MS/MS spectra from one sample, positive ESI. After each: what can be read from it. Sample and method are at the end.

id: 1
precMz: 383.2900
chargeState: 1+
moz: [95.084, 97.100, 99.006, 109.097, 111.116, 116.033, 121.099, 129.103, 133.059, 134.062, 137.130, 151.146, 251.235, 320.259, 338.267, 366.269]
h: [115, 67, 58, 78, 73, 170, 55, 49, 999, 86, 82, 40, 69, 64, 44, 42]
ion: ["C7H11+", "C7H13+", "C4H3O3+", null, "C8H15+", "C4H6NO3+", "C9H13+", "C6H13N2O+", "C4H9N2O3+", null, "C10H17+", "C11H19+", "C17H31O+", "C20H34NO2+ (loss of CH5NO2)", "C20H36NO3+ (loss of CH3NO)", null]
ID: Likely formula C21H38N2O4 ([M+H]+, ion C21H39N2O4+). Likely class: Carboxylic acids and derivatives. Retention time: 10.6 min.

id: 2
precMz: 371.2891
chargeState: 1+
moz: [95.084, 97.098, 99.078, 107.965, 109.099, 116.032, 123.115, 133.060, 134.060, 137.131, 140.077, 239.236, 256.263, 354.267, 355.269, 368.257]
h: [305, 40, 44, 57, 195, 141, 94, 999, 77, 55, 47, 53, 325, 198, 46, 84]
ion: ["C7H11+", null, null, null, "C8H13+", "C4H6NO3+", "C9H15+", "C4H9N2O3+", null, "C10H17+", null, "C16H31O+", "C16H34NO+", null, null, null]
ID: Level 3: C20H38N2O4 | [M+H]+ | NC(=O)CC(NC(=O)CCCCCCCCCCCCCCC)C(=O)O or isomer Chain isomers are possible. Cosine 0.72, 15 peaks. Retention time: 10.9 min.

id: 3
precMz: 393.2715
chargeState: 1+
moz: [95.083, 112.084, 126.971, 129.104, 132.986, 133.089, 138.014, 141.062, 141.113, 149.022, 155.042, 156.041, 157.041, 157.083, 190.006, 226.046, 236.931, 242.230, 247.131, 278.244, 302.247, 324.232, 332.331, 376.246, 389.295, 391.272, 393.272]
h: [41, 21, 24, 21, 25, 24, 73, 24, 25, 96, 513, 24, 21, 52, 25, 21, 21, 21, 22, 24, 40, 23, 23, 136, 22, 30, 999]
ion: [null, null, null, null, null, null, "C4H5NNaO3+", "C4H10N2NaO2+", null, "C8H5O3+", "C4H8N2NaO3+", null, null, null, null, null, null, null, "C13H20NaO3+", null, "C20H32NO+ (loss of H6NNaO3)", null, null, "C20H35NNaO4+ (loss of NH3)", null, null, "C20H38N2NaO4+ precursor"]
ID: Level 4: C20H38N2NaO4+. Retention time: 11.1 min.

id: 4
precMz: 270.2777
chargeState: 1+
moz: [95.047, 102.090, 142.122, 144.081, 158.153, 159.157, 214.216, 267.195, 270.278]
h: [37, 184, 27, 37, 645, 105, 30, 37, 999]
ion: [null, "C5H12NO+", "C8H16NO+", null, "C9H20NO+", null, "C13H28NO+ (loss of C4H8)", null, "C17H36NO+ precursor"]
ID: Likely formula C17H35NO ([M+H]+, ion C17H36NO+). Retention time: 11.2 min.
Structure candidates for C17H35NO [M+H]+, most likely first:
  N-octylnonanamide, CCCCCCCCNC(=O)CCCCCCCC (0.24)
  N-(2-ethylhexyl)-3,5,5-trimethylhexanamide, CCCCC(CC)CNC(=O)CC(C)CC(C)(C)C (0.04)
  7-methyl-N-octyloctanamide, CCCCCCCCNC(=O)CCCCCC(C)C (0.03)
  other (0.69)

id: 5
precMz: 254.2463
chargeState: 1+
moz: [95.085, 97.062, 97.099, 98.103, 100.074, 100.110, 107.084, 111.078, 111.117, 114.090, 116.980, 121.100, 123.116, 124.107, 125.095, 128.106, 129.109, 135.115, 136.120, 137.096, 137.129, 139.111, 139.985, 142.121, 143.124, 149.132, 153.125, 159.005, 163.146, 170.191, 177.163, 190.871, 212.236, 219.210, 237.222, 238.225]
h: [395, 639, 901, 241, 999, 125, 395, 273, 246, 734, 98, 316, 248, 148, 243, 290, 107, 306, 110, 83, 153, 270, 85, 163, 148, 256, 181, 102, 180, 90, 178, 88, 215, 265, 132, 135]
ion: ["C7H11+", "C6H9O+", "C7H13+", null, "C5H10NO+", "C6H14N+", "C8H11+", "C7H11O+", "C8H15+", "C6H12NO+", null, "C9H13+", "C9H15+", null, "C8H13O+", "C7H14NO+", null, "C10H15+", null, "C9H13O+", "C10H17+", "C9H15O+", null, "C8H16NO+", null, null, "C10H17O+", null, null, null, "C13H21+ (loss of C3H11NO)", null, "C14H30N+ (loss of C2H2O)", "C16H27+ (loss of H2O + NH3)", "C16H29O+ (loss of NH3)", null]
ID: The ion is C16H32NO+. Retention time: 11.2 min.

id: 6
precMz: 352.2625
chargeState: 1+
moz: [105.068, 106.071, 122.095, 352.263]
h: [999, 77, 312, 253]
ion: ["C8H9+", null, "C8H12N+", "C24H34NO+ precursor"]
ID: Likely formula C24H33NO ([M+H]+, ion C24H34NO+). Likely class: Fatty Acyls. Retention time: 11.4 min.
Structure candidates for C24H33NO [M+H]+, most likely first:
  O=C(CCCCCCCCCc1ccccc1)NCCc1ccccc1 (in silico) (0.11)
  other (0.89)

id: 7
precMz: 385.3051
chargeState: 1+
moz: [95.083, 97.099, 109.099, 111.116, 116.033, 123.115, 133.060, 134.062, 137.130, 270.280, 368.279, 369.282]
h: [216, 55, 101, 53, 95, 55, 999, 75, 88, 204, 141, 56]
ion: ["C7H11+", "C7H13+", "C8H13+", "C8H15+", "C4H6NO3+", "C9H15+", "C4H9N2O3+", null, "C10H17+", null, "C21H38NO4+ (loss of NH3)", null]
ID: Likely formula C21H40N2O4 ([M+H]+, ion C21H41N2O4+). Retention time: 11.5 min.

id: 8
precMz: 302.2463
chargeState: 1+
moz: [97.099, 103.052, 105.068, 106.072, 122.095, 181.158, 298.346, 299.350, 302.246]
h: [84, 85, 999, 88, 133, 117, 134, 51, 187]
ion: ["C7H13+", "C8H7+", "C8H9+", null, "C8H12N+", "C12H21O+", null, null, "C20H32NO+ precursor"]
ID: The ion is C20H32NO+. Likely class: Fatty Acyls. Retention time: 11.5 min.

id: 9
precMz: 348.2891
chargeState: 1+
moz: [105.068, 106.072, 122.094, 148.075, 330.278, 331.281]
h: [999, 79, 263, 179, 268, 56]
ion: ["C8H9+", null, "C8H12N+", "C9H10NO+", "C22H36NO+ (loss of H2O)", null]
ID: Level 3: C22H37NO2 | [M+H]+ | 3-hydroxytetradecanoyl phenethylamine or isomer | CCCCCCCCCCCC(O)CC(=O)NCCc1ccccc1 Branching and double-bond position are not determined by this spectrum. Retention time: 11.5 min.

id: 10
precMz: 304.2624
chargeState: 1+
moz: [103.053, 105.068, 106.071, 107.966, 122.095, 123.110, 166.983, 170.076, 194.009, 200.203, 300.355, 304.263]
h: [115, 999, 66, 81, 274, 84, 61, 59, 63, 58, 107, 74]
ion: ["C8H7+", "C8H9+", null, null, "C8H12N+", null, null, null, null, null, null, "C20H34NO+ precursor"]
ID: Likely formula C20H33NO ([M+H]+, ion C20H34NO+). Retention time: 11.6 min.
Structure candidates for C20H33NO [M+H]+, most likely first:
  Phenylethylamide 303.3, CCCCCCCCCCCC(=O)NCCc1ccccc1 (0.22)
  other (0.78)

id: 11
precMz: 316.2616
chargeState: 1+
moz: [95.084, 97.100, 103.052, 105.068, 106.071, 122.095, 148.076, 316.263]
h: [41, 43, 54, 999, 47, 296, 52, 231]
ion: ["C7H11+", "C7H13+", "C8H7+", "C8H9+", null, "C8H12N+", "C9H10NO+", "C21H34NO+ precursor"]
ID: The ion is C21H34NO+. Likely class: Fatty Acyls. Retention time: 11.7 min.

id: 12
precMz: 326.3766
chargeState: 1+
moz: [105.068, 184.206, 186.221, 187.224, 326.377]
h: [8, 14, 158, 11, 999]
ion: [null, "C12H26N+", "C12H28N+", null, "C22H48N+ precursor"]
ID: [M]+ of C22H48N: Didecyl-dimethylammonium, CCCCCCCCCC[N+](C)(C)CCCCCCCCCC, or an isomer much like it. Likely class: Organonitrogen compounds. Retention time: 11.8 min.
Structure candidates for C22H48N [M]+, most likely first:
  Didecyl-dimethylammonium, CCCCCCCCCC[N+](C)(C)CCCCCCCCCC (0.96)
  other (0.04)

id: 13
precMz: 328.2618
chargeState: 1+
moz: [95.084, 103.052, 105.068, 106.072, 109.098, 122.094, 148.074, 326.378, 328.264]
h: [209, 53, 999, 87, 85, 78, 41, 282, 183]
ion: ["C7H11+", "C8H7+", "C8H9+", null, null, "C8H12N+", "C9H10NO+", null, null]
ID: The ion is C22H34NO+. Likely class: Fatty Acyls. Retention time: 11.8 min.

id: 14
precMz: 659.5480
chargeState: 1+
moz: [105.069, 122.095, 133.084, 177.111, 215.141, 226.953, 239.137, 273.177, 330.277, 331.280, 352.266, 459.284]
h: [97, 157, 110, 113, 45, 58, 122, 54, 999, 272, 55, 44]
ion: ["C8H9+", "C8H12N+", null, null, "C15H19O+", null, null, null, "C22H36NO+", null, null, null]
ID: The ion is C44H71N2O2+. Another ion of the same compound would help confirm this. Retention time: 12.1 min.

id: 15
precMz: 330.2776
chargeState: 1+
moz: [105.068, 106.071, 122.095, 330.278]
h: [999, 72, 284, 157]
ion: ["C8H9+", null, "C8H12N+", "C22H36NO+ precursor"]
ID: The ion is C22H36NO+. Retention time: 12.1 min.

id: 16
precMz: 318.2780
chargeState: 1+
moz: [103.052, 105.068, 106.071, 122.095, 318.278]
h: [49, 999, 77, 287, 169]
ion: ["C8H7+", "C8H9+", null, "C8H12N+", "C21H36NO+ precursor"]
ID: The ion is C21H36NO+. Likely class: Fatty Acyls. Retention time: 12.2 min.

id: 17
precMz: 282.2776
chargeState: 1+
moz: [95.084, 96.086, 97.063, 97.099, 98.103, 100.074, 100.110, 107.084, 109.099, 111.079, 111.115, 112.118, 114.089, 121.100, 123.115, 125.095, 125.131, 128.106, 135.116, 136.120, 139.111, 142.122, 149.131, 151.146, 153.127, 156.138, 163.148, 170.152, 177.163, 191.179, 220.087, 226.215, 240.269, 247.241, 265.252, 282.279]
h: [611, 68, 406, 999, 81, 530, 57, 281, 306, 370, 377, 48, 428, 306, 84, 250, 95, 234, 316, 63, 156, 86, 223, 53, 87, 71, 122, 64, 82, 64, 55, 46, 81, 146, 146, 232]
ion: ["C7H11+", null, "C6H9O+", "C7H13+", null, "C5H10NO+", null, "C8H11+", "C8H13+", "C7H11O+", "C8H15+", null, "C6H12NO+", "C9H13+", "C9H15+", "C8H13O+", "C9H17+", "C7H14NO+", "C10H15+", null, "C9H15O+", "C8H16NO+", "C11H17+", "C11H19+", "C10H17O+", "C9H18NO+", null, "C10H20NO+", null, null, null, "C14H28NO+ (loss of C4H8)", null, "C18H31+ (loss of H2O + NH3)", "C18H33O+ (loss of NH3)", "C18H36NO+ precursor"]
ID: Level 3: C18H35NO | [M+H]+ | FA 18:1 amide or isomer. The chain is known only by its carbons and double bonds. Class: fatty acid amide. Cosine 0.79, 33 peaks. Retention time: 12.4 min.

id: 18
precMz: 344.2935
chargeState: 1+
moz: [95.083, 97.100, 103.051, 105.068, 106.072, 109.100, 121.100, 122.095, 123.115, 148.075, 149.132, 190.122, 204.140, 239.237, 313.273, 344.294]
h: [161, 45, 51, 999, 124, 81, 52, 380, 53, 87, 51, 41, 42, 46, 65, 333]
ion: ["C7H11+", "C7H13+", null, "C8H9+", null, "C8H13+", "C9H13+", "C8H12N+", "C9H15+", "C9H10NO+", "C11H17+", "C12H16NO+", null, "C16H31O+", null, "C23H38NO+ precursor"]
ID: The ion is C23H38NO+. Retention time: 12.7 min.

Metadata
Species: Xenorhabdus
Acquired on: impact
Preparation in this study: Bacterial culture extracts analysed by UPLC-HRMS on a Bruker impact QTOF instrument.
Data set: Xenorhabdus Photorhabdus GoetheUni
Keywords: Xenorhabdus, Photorhabus
Repository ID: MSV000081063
